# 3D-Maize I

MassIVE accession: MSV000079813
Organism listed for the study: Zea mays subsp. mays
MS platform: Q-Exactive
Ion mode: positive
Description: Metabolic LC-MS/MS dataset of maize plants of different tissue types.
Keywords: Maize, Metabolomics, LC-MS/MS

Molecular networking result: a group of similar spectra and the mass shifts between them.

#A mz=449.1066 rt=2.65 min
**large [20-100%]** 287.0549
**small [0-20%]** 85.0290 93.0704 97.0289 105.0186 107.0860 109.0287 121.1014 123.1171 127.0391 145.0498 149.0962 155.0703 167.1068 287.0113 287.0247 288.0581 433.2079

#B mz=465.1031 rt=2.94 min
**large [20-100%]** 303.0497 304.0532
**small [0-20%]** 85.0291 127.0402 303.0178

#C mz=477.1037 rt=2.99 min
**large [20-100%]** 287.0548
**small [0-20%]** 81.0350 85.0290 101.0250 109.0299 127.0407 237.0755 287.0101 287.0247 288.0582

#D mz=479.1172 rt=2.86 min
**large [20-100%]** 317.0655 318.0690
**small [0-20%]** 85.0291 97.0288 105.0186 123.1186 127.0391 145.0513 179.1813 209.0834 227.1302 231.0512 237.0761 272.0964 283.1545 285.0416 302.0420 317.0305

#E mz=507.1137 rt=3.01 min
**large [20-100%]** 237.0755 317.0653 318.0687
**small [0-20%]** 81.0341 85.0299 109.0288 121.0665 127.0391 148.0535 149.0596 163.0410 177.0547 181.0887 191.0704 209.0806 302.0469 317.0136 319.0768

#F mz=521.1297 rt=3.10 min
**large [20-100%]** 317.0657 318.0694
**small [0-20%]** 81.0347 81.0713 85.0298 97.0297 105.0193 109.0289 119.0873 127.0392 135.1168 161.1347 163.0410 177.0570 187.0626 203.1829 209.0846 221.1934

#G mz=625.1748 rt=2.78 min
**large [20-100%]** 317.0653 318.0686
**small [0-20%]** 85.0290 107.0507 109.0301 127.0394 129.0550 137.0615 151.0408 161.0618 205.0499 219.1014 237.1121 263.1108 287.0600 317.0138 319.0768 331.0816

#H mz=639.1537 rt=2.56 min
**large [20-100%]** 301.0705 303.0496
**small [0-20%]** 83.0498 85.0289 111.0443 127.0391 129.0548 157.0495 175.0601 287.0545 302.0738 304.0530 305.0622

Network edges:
G vs E: delta m/z 118.0611, +C5H10O3
E vs C: delta m/z 30.0099, +CH2O
E vs D: delta m/z 27.9965, +CO
D vs B: delta m/z 14.0141, +CH2
D vs A: delta m/z 30.0106, +CH2O
F vs D: delta m/z 42.0125, +C2H2O
H vs B: delta m/z 174.0506, +C7H10O5

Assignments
G: Formula C28H32O16, ion [M+H]+. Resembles isorhamnetin-3-O-rutinoside (COc1cc(-c2oc3cc(O)cc(O)c3c(=O)c2OC2OC(COC3OC(C)C(O)C(O)C3O)C(O)C(O)C2O)ccc1O) but not peak for peak; possibly an isomer. The isomer Isorhamnetin 3-O-neohesperidoside (COc1cc(-c2oc3cc(O)cc(O)c3c(=O)c2OC2OC(CO)C(O)C(O)C2OC2OC(C)C(O)C(O)C2O)ccc1O) fits about as well. Belongs to Flavonoids.
E: Likely formula C23H22O13 ([M+H]+, ion C23H23O13+). Likely class: Flavonoids.
C: Likely formula C22H20O12 ([M+H]+, ion C22H21O12+). Likely class: Flavonoids.
D: Fragment formulas: 317.0655 C16H13O7+, 85.0291 C4H5O2+. [M+H]+ of Isorhamnetin-3-O-glucoside (C22H22O12); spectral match. COc1cc(-c2oc3cc(O)cc(O)c3c(=O)c2OC2OC(CO)C(O)C(O)C2O)ccc1O A positional isomer or stereoisomer could give the same spectrum.
B: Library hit: Hyperoside; C21H20O12; [M+H]+; c1(-c2ccc(O)c(O)c2)oc2cc(O)cc(O)c2c(=O)c1OC1OC(CO)C(O)C(O)C1O. The isomer Isoquercitroside (O=c1c(OC2OC(C(O)CO)C(O)C2O)c(-c2ccc(O)c(O)c2)oc2cc(O)cc(O)c12) fits about as well. Compound class: Phenylpropanoids and polyketides > Flavonoids.
A: Formula C21H20O11, ion [M+H]+. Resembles Kaempferol-3-O-glucoside (OCC1OC(Oc2c(-c3ccc(O)cc3)oc3cc(O)cc(O)c3c2=O)C(O)C(O)C1O) but not peak for peak; possibly an isomer.
F: Fragment formulas: 317.0657 C16H13O7+, 135.1168 C10H15+, 127.0392 C6H7O3+, 109.0289 C6H5O2+, 105.0193 C3H5O4+, 81.0347 C5H5O+. Likely formula C24H24O13 ([M+H]+, ion C24H25O13+). Likely class: Flavonoids. (p = 0.98)
H: Fragment formulas: 303.0496 C15H11O7+, 301.0705 C16H13O6+, 85.0289 C4H5O2+. Composition C28H31O17+; not identified further. Likely class: Flavonoids. (p = 1.00)
